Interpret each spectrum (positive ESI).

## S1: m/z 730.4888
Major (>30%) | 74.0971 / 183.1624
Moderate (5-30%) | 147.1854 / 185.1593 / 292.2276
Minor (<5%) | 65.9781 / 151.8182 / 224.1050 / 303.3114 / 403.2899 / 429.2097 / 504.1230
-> No annotation. tR 9.5 min.

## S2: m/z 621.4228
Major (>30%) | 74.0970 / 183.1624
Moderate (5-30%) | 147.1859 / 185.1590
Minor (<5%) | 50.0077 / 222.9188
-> Not annotated. tR 9.4 min.

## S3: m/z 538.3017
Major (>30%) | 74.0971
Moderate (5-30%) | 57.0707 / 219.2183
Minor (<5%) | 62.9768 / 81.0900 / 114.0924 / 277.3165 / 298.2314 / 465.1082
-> Not annotated. tR 7.6 min.

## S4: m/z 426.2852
Major (>30%) | 74.0970 [C4H12N+]
Moderate (5-30%) | 57.0705 [C4H9+] / 95.1044 / 330.3658 / 387.9063
-> Ion formula C23H40NO6+; adduct and structure open. tR 8.4 min.

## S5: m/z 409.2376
Major (>30%) | 363.2320 [C25H31O2+ loss of CH2O2]
Moderate (5-30%) | 74.0972 / 159.1171 [C12H15+] / 187.1118 [C13H15O+] / 289.1590 [C21H21O+] / 302.2030 / 317.2265 [C24H29+ loss of C2H4O4] / 348.2077
Minor (<5%) | 59.0499 / 80.9487 / 105.0710 / 109.1018 / 115.1479 / 121.1017 / 199.1476 / 237.1606 / 305.1896 / 363.3090
-> C26H33O4+; most likely C26H32O4 as [M+H]+. No structure assigned. tR 9.8 min.
Ranked candidates for C26H32O4 [M+H]+: CC(C)(O)C(=O)c1ccc(C2(C)CC(C)(C)c3ccc(C(=O)C(C)(C)O)cc32)cc1 (30%) | CC(C)(O)C(=O)c1ccc(C2(C)CC(C)(C)c3cc(C(=O)C(C)(C)O)ccc32)cc1 (12%) | CC1C(c2ccc(C(=O)C(C)(C)O)cc2)c2ccc(C(=O)C(C)(C)O)cc2C1(C)C (10%) | CC(C)(O)C(=O)c1ccc2c(c1)C(C)(C)CC2(C)c1ccc(C(C)(C)C(=O)O)cc1 (6%) | CC1C(c2ccc(C(=O)C(C)(C)O)cc2)c2cc(C(=O)C(C)(C)O)ccc2C1(C)C (6%) | none of these (36%)

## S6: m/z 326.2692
Major (>30%) | 74.0970 [C4H12N+]
Moderate (5-30%) | 57.0707 [C4H9+] / 64.8895 / 120.8345 / 141.8424
-> Ion formula C19H36NO3+; adduct and structure open. tR 8.1 min.

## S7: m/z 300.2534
Major (>30%) | 127.1119 [C8H15O+] / 139.1123 [C9H15O+]
Moderate (5-30%) | 55.0549 [C4H7+] / 57.0706 [C4H9+] / 69.0705 [C5H9+] / 71.0497 [C4H7O+] / 81.0705 [C6H9+] / 93.0703 [C7H9+] / 95.0860 [C7H11+] / 97.1014 [C7H13+] / 100.0759 / 109.1018 [C8H13+] / 111.1170 [C8H15+] / 121.1012 [C9H13+] / 156.1383 [C9H18NO+] / 283.2266
Minor (<5%) | 198.2135 / 258.8815
-> Ion formula C17H34NO3+; adduct and structure open. tR 9.6 min.

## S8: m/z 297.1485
Major (>30%) | 237.1273 [C17H17O+ loss of C2H4O2]
Moderate (5-30%) | 81.0318 / 93.0708 [C7H9+] / 105.0701 [C8H9+] / 145.1017 [C11H13+] / 184.1328 / 209.1333 [C16H17+ loss of C3H4O3] / 223.1112 / 223.1491 [C17H19+ loss of C2H2O3] / 224.1194 / 251.1406 / 255.1384 [C17H19O2+ loss of C2H2O] / 270.1098 / 279.1378 [C19H19O2+ loss of H2O] / 282.1268 / 297.1509 [C19H21O3+ (precursor)]
Minor (<5%) | 195.1169 [C15H15+] / 197.1324 [C15H17+]
-> Best ion formula, uncertain: C19H21O3+. tR 7.5 min.

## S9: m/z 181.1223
Major (>30%) | 83.0861 [C6H11+ loss of C5H6O2] / 95.0860 [C7H11+ loss of C4H6O2] / 116.9722 / 125.0599 [C7H9O2+ loss of C4H8] / 135.1170 [C10H15+ loss of CH2O2] / 181.1223 [C11H17O2+ (precursor)]
Moderate (5-30%) | 57.0706 [C4H9+] / 69.0705 [C5H9+] / 81.0703 [C6H9+] / 93.0704 [C7H9+ loss of C4H8O2] / 97.0655 [C6H9O+ loss of C5H8O] / 107.0857 [C8H11+ loss of C3H6O2] / 111.0807 [C7H11O+ loss of C4H6O] / 121.1013 [C9H13+ loss of C2H4O2] / 139.0753 [C8H11O2+ loss of C3H6] / 139.9883 / 153.1272 [C10H17O+ loss of CO] / 163.1121 [C11H15O+ loss of H2O]
-> C11H17O2+; most likely C11H16O2 as [M+H]+. No structure assigned. tR 9.5 min.

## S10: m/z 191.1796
Major (>30%) | 116.9665 / 121.1015 [C9H13+ loss of C5H10] / 135.1169 [C10H15+ loss of C4H8] / 139.9825 / 167.9771 / 191.1790 [C14H23+ (precursor)]
Moderate (5-30%) | 69.0704 [C5H9+] / 80.9456 / 83.0861 [C6H11+] / 93.0701 [C7H9+ loss of C7H14] / 107.0858 [C8H11+ loss of C6H12] / 109.0651 / 119.0856 [C9H11+ loss of C5H12] / 145.1012 / 149.1326 [C11H17+ loss of C3H6] / 154.9693 / 168.9402 / 173.0967
-> Ion formula C14H23+; adduct and structure open. tR 8.8 min.

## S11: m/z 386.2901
Major (>30%) | 74.0971 [C4H12N+]
Moderate (5-30%) | 57.0706 [C4H9+] / 114.0916 [C6H12NO+] / 133.8756 / 228.8452 / 303.3387
-> Ion formula C21H40NO5+; adduct and structure open. tR 8.1 min.

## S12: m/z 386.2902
Major (>30%) | 114.0917 [C6H12NO+]
Moderate (5-30%) | 69.0706 [C5H9+] / 146.1176 [C7H16NO2+] / 242.1750 [C13H24NO3+] / 258.1700 [C13H24NO4+]
Minor (<5%) | 57.0706 / 67.0549 [C5H7+] / 71.0861 / 74.0971 [C4H12N+] / 85.0654 / 95.0497 / 111.1171 / 113.0602 / 129.0910 / 226.1442
-> C21H40NO5+; most likely C21H39NO5 as [M+H]+. No structure assigned. Class: Fatty Acyls. tR 9.6 min.

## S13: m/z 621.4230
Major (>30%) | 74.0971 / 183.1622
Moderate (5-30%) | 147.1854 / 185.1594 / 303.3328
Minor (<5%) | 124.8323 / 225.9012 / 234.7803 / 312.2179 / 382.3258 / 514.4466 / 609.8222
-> No confident match or formula. tR 7.8 min.

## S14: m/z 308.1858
Major (>30%) | 114.0917 [C6H12NO+] / 121.0651 [C8H9O+]
Moderate (5-30%) | 59.0498 [C3H7O+] / 69.0704 [C5H9+] / 129.0914 [C7H13O2+] / 146.1177 [C7H16NO2+] / 163.0757 [C10H11O2+] / 217.8104 / 308.1839 [C17H26NO4+ (precursor)]
Minor (<5%) | 60.0532 / 81.0338 / 96.0811 / 135.0804 [C9H11O+] / 168.1016 / 193.0876 / 217.8355 / 276.1590 / 303.3308
-> C17H26NO4+; most likely C17H25NO4 as [M+H]+. No structure assigned. tR 8.2 min.
Ranked candidates for C17H25NO4 [M+H]+: COC(=O)CCCCCNC(=O)CCc1ccc(OC)cc1 (in silico) (13%) | none of these (87%)

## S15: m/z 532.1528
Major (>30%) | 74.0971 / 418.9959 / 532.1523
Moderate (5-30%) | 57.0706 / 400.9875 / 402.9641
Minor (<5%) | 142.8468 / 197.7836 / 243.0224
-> Unknown. tR 8.5 min.

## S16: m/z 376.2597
Major (>30%) | 376.2595 [C21H34N3O3+ (precursor)]
Moderate (5-30%) | 57.0705 [C4H9+] / 74.0970 [C4H12N+] / 209.1286 [C11H17N2O2+] / 216.8498 / 275.1758 [C16H23N2O2+] / 292.2026 [C16H26N3O2+ loss of C5H8O] / 293.1859 [C16H25N2O3+ loss of C5H9N] / 302.1866 [C17H24N3O2+ loss of C4H10O]
Minor (<5%) | 79.9850 / 88.1245 / 126.0551 [C6H8NO2+] / 200.2240 / 208.1454 [C11H18N3O+] / 218.1290 [C12H16N3O+] / 303.3395 / 358.2499 [C21H32N3O2+ loss of H2O]
-> Ion formula C21H34N3O3+; adduct and structure open. Class: Benzene and substituted derivatives. tR 9.0 min.

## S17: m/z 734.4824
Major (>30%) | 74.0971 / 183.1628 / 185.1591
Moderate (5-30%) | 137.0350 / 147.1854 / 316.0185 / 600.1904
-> No annotation. tR 8.5 min.

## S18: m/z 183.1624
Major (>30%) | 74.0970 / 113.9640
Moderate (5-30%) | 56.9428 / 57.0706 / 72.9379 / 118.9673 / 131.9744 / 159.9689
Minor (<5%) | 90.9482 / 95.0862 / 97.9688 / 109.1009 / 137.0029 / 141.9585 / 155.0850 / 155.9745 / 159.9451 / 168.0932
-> Unassigned. tR 8.9 min.

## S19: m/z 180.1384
Major (>30%) | 180.1382 [C11H18NO+ (precursor)]
Moderate (5-30%) | 88.0220 / 108.0819 [C7H10N+ loss of C4H8O] / 124.0760 [C7H10NO+ loss of C4H8] / 137.0837 [C8H11NO+•] / 157.9482
Minor (<5%) | 73.0293 / 97.1017 [C7H13+ loss of C4H5NO] / 116.9712
-> Ion formula C11H18NO+; adduct and structure open. tR 7.9 min.

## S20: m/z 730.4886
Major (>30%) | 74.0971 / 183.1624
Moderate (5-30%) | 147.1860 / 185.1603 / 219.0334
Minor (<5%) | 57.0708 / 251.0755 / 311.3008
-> Unassigned. tR 7.5 min.

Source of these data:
Source given for the study: environmental samples
Mass spectrometer: Q Exactive HF
Preparation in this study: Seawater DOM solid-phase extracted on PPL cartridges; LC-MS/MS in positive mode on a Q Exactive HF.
Sample: setting: incubation experiment E1; material: seawater dissolved organic matter; method: LC-MS/MS positive mode, Q Exactive HF; extract: PPL solid-phase extraction
Project: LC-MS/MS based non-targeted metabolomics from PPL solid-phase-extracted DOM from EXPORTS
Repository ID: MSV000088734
